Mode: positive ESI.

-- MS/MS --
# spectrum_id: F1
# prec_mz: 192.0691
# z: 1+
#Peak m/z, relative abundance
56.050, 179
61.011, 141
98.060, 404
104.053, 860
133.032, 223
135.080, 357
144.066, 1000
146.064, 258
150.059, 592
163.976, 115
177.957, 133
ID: Putatively N-acetyl-dl-methionine (C7H13NO3S, [M+H]+): O=C(C)NC(CCSC)C(=O)O Alternative with the same formula: CCCC(=O)NC(CS)C(=O)O. Elutes at 8.7 min.
Annotated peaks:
- 56.050: C3H6N+
- 61.011: C2H5S+
- 98.060: C5H8NO+
- 104.053: C4H10NS+
- 133.032: C5H9O2S+
- 144.066: C6H10NO3+
- 146.064: C6H12NOS+
- 150.059: C5H12NO2S+

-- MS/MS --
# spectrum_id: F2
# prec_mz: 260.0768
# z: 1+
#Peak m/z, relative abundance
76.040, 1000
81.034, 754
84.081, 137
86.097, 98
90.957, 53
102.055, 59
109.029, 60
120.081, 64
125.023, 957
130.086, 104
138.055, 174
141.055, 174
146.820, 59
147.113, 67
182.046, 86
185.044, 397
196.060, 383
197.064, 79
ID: C10H14NO7+; most likely C10H13NO7 as [M+H]+. No structure assigned. Likely class: Carboxylic acids and derivatives. Estimated probability 0.91. Elutes at 7.6 min.
Annotated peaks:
- 76.040: C2H6NO2+
- 81.034: C5H5O+
- 84.081: C5H10N+
- 102.055: C4H8NO2+
- 109.029: C6H5O2+
- 120.081: C8H10N+
- 125.023: C6H5O3+
- 130.086: C6H12NO2+
- 138.055: C7H8NO2+
- 141.055: C7H9O3+
- 182.046: C8H8NO4+
- 185.044: C8H9O5+
- 196.060: C9H10NO4+

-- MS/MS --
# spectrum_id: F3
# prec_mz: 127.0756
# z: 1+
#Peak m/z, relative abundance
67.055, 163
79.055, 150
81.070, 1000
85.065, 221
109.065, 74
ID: Ion formula C7H11O2+; adduct and structure open. Estimated probability 1.00. Elutes at 9.3 min.
Annotated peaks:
- 67.055: C5H7+
- 79.055: C6H7+
- 81.070: C6H9+
- 85.065: C5H9O+
- 109.065: C7H9O+

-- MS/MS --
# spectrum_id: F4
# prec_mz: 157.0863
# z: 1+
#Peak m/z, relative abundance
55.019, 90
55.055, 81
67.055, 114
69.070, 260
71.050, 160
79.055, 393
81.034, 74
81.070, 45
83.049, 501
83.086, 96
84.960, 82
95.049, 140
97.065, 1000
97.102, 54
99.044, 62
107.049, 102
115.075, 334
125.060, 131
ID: Ion formula C8H13O3+; adduct and structure open. Estimated probability 1.00. Elutes at 9.2 min.
Annotated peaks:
- 55.019: C3H3O+
- 55.055: C4H7+
- 67.055: C5H7+
- 69.070: C5H9+
- 71.050: C4H7O+
- 79.055: C6H7+
- 81.034: C5H5O+
- 81.070: C6H9+
- 83.049: C5H7O+
- 83.086: C6H11+
- 95.049: C6H7O+
- 97.065: C6H9O+
- 99.044: C5H7O2+
- 107.049: C7H7O+
- 115.075: C6H11O2+
- 125.060: C7H9O2+

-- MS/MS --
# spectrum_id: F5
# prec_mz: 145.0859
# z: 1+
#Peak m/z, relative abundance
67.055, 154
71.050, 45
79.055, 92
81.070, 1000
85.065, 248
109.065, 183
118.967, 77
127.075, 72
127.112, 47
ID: C7H13O3+; most likely C7H12O3 as [M+H]+. No structure assigned. Estimated probability 0.96. Elutes at 9.6 min.
Annotated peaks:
- 67.055: C5H7+
- 71.050: C4H7O+
- 79.055: C6H7+
- 81.070: C6H9+
- 85.065: C5H9O+
- 109.065: C7H9O+
- 127.075: C7H11O2+

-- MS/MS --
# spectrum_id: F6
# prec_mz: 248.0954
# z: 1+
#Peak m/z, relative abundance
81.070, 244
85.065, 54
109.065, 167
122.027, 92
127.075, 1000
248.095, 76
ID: Ion formula C10H18NO4S+; adduct and structure open. Likely class: Carboxylic acids and derivatives. Estimated probability 1.00. Elutes at 9.1 min.
Annotated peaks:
- 81.070: C6H9+
- 85.065: C5H9O+
- 109.065: C7H9O+
- 122.027: C3H8NO2S+
- 127.075: C7H11O2+
- 248.095: precursor

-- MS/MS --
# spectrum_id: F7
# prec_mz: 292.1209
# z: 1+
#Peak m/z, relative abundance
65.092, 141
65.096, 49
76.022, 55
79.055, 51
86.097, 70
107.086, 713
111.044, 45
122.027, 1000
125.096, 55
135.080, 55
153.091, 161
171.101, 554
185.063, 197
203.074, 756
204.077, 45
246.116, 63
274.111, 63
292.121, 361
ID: C12H22NO5S+; most likely C12H21NO5S as [M+H]+. No structure assigned. Likely class: Carboxylic acids and derivatives. Estimated probability 0.96. Elutes at 9.5 min.
Annotated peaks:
- 76.022: C2H6NS+
- 79.055: C6H7+
- 86.097: C5H12N+
- 107.086: C8H11+
- 111.044: C6H7O2+
- 122.027: C3H8NO2S+
- 125.096: C8H13O+
- 135.080: C9H11O+
- 153.091: C9H13O2+
- 171.101: C9H15O3+
- 185.063: C9H13O2S+
- 203.074: C9H15O3S+
- 246.116: C11H20NO3S+
- 274.111: C12H20NO4S+
- 292.121: precursor

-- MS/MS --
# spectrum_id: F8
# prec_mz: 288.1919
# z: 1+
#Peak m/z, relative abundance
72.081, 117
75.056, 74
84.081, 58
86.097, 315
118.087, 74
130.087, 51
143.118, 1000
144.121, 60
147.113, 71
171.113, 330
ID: C13H26N3O4+; most likely C13H25N3O4 as [M+H]+. No structure assigned. Estimated probability 0.97. Elutes at 8.3 min.
Chance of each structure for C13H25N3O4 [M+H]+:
- 0.23 Gly-Ile-Val, CCC(C)C(NC(=O)CN)C(=O)NC(C(=O)O)C(C)C
- 0.07 Gly-Leu-Val, CC(C)CC(NC(=O)CN)C(=O)NC(C(=O)O)C(C)C
- 0.70 something else
Annotated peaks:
- 72.081: C4H10N+
- 75.056: C2H7N2O+
- 84.081: C5H10N+
- 86.097: C5H12N+
- 118.087: C5H12NO2+
- 130.087: C6H12NO2+
- 143.118: C7H15N2O+
- 147.113: C6H15N2O2+
- 171.113: C8H15N2O2+

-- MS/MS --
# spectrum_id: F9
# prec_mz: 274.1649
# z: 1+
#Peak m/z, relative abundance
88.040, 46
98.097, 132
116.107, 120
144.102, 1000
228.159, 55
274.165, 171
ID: Best formula C13H23NO5 as [M+H]+; not identified further. Elutes at 8.2 min.
Annotated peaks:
- 88.040: C3H6NO2+
- 98.097: C6H12N+
- 116.107: C6H14NO+
- 144.102: C7H14NO2+
- 228.159: C12H22NO3+
- 274.165: precursor

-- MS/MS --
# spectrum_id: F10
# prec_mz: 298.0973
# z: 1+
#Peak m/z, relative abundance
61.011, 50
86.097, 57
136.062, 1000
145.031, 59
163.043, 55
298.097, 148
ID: Putatively 5'-methylthioadenosine (C11H15N5O3S, [M+H]+): n1(C2OC(CSC)C(O)C2O)cnc2c(N)ncnc21. Elutes at 7.9 min.
Annotated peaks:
- 61.011: C2H5S+
- 136.062: C5H6N5+ protonated adenine
- 145.031: C6H9O2S+
- 163.043: C6H11O3S+
- 298.097: precursor

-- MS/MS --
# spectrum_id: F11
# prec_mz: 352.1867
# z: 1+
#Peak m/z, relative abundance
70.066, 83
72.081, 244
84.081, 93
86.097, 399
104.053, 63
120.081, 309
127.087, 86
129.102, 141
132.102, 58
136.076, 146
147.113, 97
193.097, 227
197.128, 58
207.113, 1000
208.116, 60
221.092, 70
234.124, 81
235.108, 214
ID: C17H26N3O5+; most likely C17H25N3O5 as [M+H]+. No structure assigned. Estimated probability 0.96. Elutes at 9.6 min.
Annotated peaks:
- 70.066: C4H8N+
- 72.081: C4H10N+
- 84.081: C5H10N+
- 86.097: C5H12N+
- 120.081: C8H10N+
- 127.087: C6H11N2O+
- 129.102: C6H13N2O+
- 132.102: C6H14NO2+
- 136.076: C8H10NO+
- 147.113: C6H15N2O2+
- 193.097: C10H13N2O2+
- 197.128: C10H17N2O2+
- 207.113: C11H15N2O2+
- 221.092: C11H13N2O3+
- 234.124: C12H16N3O2+
- 235.108: C12H15N2O3+

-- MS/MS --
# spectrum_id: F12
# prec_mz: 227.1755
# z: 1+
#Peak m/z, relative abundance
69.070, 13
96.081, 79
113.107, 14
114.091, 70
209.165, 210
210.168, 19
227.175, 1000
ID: Ion formula C12H23N2O2+; adduct and structure open. Estimated probability 0.99. Elutes at 7.9 min.
Annotated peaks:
- 69.070: C5H9+
- 96.081: C6H10N+
- 113.107: C6H13N2+
- 114.091: C6H12NO+
- 209.165: C12H21N2O+
- 227.175: precursor

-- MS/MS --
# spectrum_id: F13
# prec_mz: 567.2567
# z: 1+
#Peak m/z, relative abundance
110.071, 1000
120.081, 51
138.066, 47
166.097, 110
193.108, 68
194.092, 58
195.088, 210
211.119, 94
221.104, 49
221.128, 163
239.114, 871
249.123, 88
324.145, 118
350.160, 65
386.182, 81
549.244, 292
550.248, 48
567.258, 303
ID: C28H35N6O7+; most likely C28H34N6O7 as [M+H]+. No structure assigned. Likely class: Polypeptides. Estimated probability 1.00. Elutes at 8.1 min.
Chance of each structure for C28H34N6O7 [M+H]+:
- 0.19 CC(O)C(NC(=O)C(N)Cc1cnc[nH]1)C(=O)NC(Cc1ccccc1)C(=O)NC(Cc1ccc(O)cc1)C(=O)O (in silico)
- 0.81 something else
Annotated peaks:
- 110.071: C5H8N3+
- 120.081: C8H10N+
- 138.066: C6H8N3O+
- 166.097: C8H12N3O+
- 193.108: C9H13N4O+
- 194.092: C9H12N3O2+
- 195.088: C8H11N4O2+
- 211.119: C9H15N4O2+
- 221.104: C10H13N4O2+
- 221.128: C12H17N2O2+
- 324.145: C16H22NO6+
- 350.160: C18H24NO6+
- 386.182: C19H24N5O4+
- 567.258: precursor

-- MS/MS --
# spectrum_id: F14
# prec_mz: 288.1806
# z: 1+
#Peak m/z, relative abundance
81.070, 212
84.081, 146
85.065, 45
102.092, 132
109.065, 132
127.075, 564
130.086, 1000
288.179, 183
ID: Ion formula C14H26NO5+; adduct and structure open. Estimated probability 0.98. Elutes at 9.5 min.
Annotated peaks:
- 81.070: C6H9+
- 84.081: C5H10N+
- 85.065: C5H9O+
- 102.092: C5H12NO+
- 109.065: C7H9O+
- 127.075: C7H11O2+
- 130.086: C6H12NO2+
- 288.179: precursor

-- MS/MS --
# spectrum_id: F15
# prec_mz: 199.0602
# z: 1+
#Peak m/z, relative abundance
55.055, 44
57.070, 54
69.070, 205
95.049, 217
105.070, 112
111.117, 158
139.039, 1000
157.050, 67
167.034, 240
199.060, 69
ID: C9H11O5+; most likely C9H10O5 as [M+H]+. No structure assigned. Estimated probability 0.89. Elutes at 7.5 min.
Annotated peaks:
- 55.055: C4H7+
- 69.070: C5H9+
- 95.049: C6H7O+
- 139.039: C7H7O3+
- 157.050: C7H9O4+
- 167.034: C8H7O4+
- 199.060: precursor

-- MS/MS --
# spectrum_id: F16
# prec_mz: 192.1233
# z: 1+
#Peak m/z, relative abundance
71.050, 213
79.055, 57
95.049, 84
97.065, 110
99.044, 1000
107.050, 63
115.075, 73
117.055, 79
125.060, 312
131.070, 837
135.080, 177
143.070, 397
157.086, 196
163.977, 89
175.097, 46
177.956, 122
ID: C8H18NO4+; most likely C8H14O4 as [M+NH4]+. No structure assigned. Estimated probability 0.93. Elutes at 9.2 min.
Chance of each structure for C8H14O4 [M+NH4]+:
- 0.06 methyl 3-(2-methyl-1,3-dioxolan-2-yl)propanoate, COC(=O)CCC1(C)OCCO1
- 0.04 methyl 4-[(2S,3S)-3-(hydroxymethyl)oxiran-2-yl]butanoate, COC(=O)CCCC1OC1CO
- 0.90 something else
Annotated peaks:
- 71.050: C4H7O+
- 79.055: C6H7+
- 95.049: C6H7O+
- 97.065: C6H9O+
- 99.044: C5H7O2+
- 107.050: C7H7O+
- 115.075: C6H11O2+
- 117.055: C5H9O3+
- 125.060: C7H9O2+
- 131.070: C6H11O3+
- 143.070: C7H11O3+
- 157.086: C8H13O3+
- 175.097: C8H15O4+

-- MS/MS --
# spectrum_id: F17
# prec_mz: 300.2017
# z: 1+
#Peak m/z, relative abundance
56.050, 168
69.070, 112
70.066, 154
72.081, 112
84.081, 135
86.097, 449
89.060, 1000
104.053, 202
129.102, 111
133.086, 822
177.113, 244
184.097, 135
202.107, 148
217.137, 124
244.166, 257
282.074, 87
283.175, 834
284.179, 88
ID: Ion formula C12H30NO7+; adduct and structure open. Estimated probability 1.00. Elutes at 9.5 min.
Annotated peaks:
- 69.070: C5H9+
- 89.060: C4H9O2+
- 133.086: C6H13O3+
- 184.097: C9H14NO3+
- 202.107: C9H16NO4+
- 283.175: C12H27O7+

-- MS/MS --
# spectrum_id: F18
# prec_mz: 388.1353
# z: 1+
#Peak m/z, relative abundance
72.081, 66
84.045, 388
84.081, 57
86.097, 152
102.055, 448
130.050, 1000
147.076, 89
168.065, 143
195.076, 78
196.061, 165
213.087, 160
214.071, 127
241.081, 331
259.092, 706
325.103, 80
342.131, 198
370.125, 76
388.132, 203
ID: Ion formula C15H22N3O9+; adduct and structure open. Likely class: Carboxylic acids and derivatives. Estimated probability 0.93. Elutes at 7.4 min.
Annotated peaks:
- 72.081: C4H10N+
- 84.045: C4H6NO+
- 84.081: C5H10N+
- 86.097: C5H12N+
- 102.055: C4H8NO2+
- 130.050: C5H8NO3+
- 147.076: C5H11N2O3+
- 168.065: C8H10NO3+
- 195.076: C9H11N2O3+
- 196.061: C9H10NO4+
- 213.087: C9H13N2O4+
- 214.071: C9H12NO5+
- 259.092: C10H15N2O6+
- 325.103: C14H17N2O7+
- 342.131: C14H20N3O7+
- 370.125: C15H20N3O8+
- 388.132: precursor

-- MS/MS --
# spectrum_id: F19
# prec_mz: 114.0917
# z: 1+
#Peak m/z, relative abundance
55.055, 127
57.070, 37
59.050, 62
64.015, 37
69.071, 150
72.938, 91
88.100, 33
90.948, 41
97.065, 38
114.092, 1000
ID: Ion formula C6H12NO+; adduct and structure open. Estimated probability 1.00. Elutes at 8.6 min.
Annotated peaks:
- 55.055: C4H7+
- 57.070: C4H9+
- 59.050: C3H7O+
- 69.071: C5H9+
- 97.065: C6H9O+
- 114.092: precursor

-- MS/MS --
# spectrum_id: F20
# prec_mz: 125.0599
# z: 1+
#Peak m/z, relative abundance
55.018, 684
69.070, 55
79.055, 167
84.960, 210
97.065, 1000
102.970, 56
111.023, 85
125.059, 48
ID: Ion formula C7H9O2+; adduct and structure open. Estimated probability 0.94. Elutes at 9.1 min.
Annotated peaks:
- 55.018: C3H3O+
- 69.070: C5H9+
- 79.055: C6H7+
- 97.065: C6H9O+
- 125.059: precursor

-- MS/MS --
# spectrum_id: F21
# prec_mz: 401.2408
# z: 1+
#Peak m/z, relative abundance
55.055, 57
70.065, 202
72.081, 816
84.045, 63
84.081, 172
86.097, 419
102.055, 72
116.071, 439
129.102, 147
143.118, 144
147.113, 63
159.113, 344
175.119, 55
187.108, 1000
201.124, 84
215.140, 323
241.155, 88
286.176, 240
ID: C18H33N4O6+; most likely C18H32N4O6 as [M+H]+. No structure assigned. Estimated probability 0.96. Elutes at 9.2 min.
Annotated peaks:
- 55.055: C4H7+
- 70.065: C4H8N+
- 72.081: C4H10N+
- 84.045: C4H6NO+
- 84.081: C5H10N+
- 86.097: C5H12N+
- 102.055: C4H8NO2+
- 116.071: C5H10NO2+
- 129.102: C6H13N2O+
- 143.118: C7H15N2O+
- 147.113: C6H15N2O2+
- 159.113: C7H15N2O2+
- 175.119: C6H15N4O2+
- 187.108: C8H15N2O3+
- 201.124: C9H17N2O3+
- 215.140: C10H19N2O3+
- 241.155: C12H21N2O3+
- 286.176: C13H24N3O4+

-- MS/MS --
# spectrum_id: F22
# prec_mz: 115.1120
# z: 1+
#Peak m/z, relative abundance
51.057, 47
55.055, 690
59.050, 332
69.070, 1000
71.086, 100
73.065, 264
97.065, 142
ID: C7H15O+; most likely C7H14O as [M+H]+. No structure assigned. Estimated probability 0.91. Elutes at 7.9 min.
Annotated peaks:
- 55.055: C4H7+
- 59.050: C3H7O+
- 69.070: C5H9+
- 71.086: C5H11+
- 73.065: C4H9O+

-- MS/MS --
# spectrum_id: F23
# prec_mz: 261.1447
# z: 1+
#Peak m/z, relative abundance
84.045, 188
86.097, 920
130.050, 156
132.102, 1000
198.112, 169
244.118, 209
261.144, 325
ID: [M+H]+, C11H20N2O5, CC(C)CC(NC(=O)CCC(N)C(=O)O)C(=O)O, gamma-Glutamylleucine [level 2] A positional isomer or stereoisomer could give the same spectrum. Elutes at 8.8 min.
Annotated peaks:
- 84.045: C4H6NO+
- 86.097: C5H12N+
- 130.050: C5H8NO3+
- 132.102: C6H14NO2+
- 198.112: C10H16NO3+
- 244.118: C11H18NO5+
- 261.144: precursor

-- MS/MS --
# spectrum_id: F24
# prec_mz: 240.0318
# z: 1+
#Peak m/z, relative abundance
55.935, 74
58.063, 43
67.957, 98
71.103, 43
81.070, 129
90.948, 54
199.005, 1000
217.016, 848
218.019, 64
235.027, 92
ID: Unknown. Elutes at 9.6 min.

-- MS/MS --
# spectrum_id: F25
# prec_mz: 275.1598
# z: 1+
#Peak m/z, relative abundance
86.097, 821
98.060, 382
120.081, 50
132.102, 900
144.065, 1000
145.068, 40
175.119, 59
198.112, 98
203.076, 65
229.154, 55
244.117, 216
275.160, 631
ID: C12H23N2O5+; most likely C12H22N2O5 as [M+H]+. No structure assigned. Likely class: Carboxylic acids and derivatives. Estimated probability 0.99. Elutes at 9.4 min.
Chance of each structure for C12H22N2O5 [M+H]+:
- 0.17 CNC(CCC(=O)NC(CC(C)C)C(=O)O)C(=O)O (in silico)
- 0.83 something else
Annotated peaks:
- 86.097: C5H12N+
- 98.060: C5H8NO+
- 120.081: C8H10N+
- 132.102: C6H14NO2+
- 144.065: C6H10NO3+
- 198.112: C10H16NO3+
- 275.160: precursor

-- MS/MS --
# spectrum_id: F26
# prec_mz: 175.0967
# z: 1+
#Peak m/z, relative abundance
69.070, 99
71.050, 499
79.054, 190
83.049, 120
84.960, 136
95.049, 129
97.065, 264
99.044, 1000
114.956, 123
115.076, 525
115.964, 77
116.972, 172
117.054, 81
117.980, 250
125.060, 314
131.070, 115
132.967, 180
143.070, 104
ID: Ion formula C8H15O4+; adduct and structure open. Estimated probability 1.00. Elutes at 9.1 min.
Annotated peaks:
- 69.070: C5H9+
- 71.050: C4H7O+
- 79.054: C6H7+
- 83.049: C5H7O+
- 95.049: C6H7O+
- 97.065: C6H9O+
- 99.044: C5H7O2+
- 115.076: C6H11O2+
- 117.054: C5H9O3+
- 125.060: C7H9O2+
- 131.070: C6H11O3+
- 143.070: C7H11O3+

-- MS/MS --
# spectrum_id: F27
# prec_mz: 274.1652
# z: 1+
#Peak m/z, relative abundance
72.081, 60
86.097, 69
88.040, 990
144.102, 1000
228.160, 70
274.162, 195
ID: Ion formula probably C13H24NO5+. Estimated probability 0.50. Elutes at 8.6 min.
Annotated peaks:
- 72.081: C4H10N+
- 86.097: C5H12N+
- 88.040: C3H6NO2+
- 144.102: C7H14NO2+
- 228.160: C12H22NO3+
- 274.162: precursor

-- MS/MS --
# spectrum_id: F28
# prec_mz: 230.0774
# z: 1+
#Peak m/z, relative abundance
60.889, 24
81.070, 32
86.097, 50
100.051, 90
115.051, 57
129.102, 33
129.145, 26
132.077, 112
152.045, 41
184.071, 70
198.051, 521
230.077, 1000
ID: Ion formula probably C8H12N3O5+. Estimated probability 0.60. Elutes at 9.0 min.
Annotated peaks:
- 81.070: C6H9+
- 86.097: C5H12N+
- 100.051: C3H6N3O+
- 115.051: C4H7N2O2+
- 132.077: C4H10N3O2+
- 152.045: C6H6N3O2+
- 184.071: C7H10N3O3+
- 198.051: C7H8N3O4+
- 230.077: precursor

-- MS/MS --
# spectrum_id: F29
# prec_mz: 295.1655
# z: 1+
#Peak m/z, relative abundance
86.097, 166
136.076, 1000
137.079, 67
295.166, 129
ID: Level 2: H-Tyr-Leu-OH | C15H22N2O4 | [M+H]+ | C(CC(C)C)(NC(=O)C(N)Cc1ccc(O)cc1)C(=O)O The isomer H-Tyr-Ile-OH (CCC(C)C(NC(=O)C(N)Cc1ccc(O)cc1)C(=O)O) fits about as well. Elutes at 8.2 min.
Annotated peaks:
- 86.097: C5H12N+
- 136.076: C8H10NO+
- 295.166: precursor

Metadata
Species: Pavona decussata
Instrument: ThermoTM Q-ExactiveTM mass spectrometer
Preparation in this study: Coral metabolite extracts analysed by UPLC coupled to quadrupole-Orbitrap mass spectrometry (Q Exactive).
Material: coral
Study: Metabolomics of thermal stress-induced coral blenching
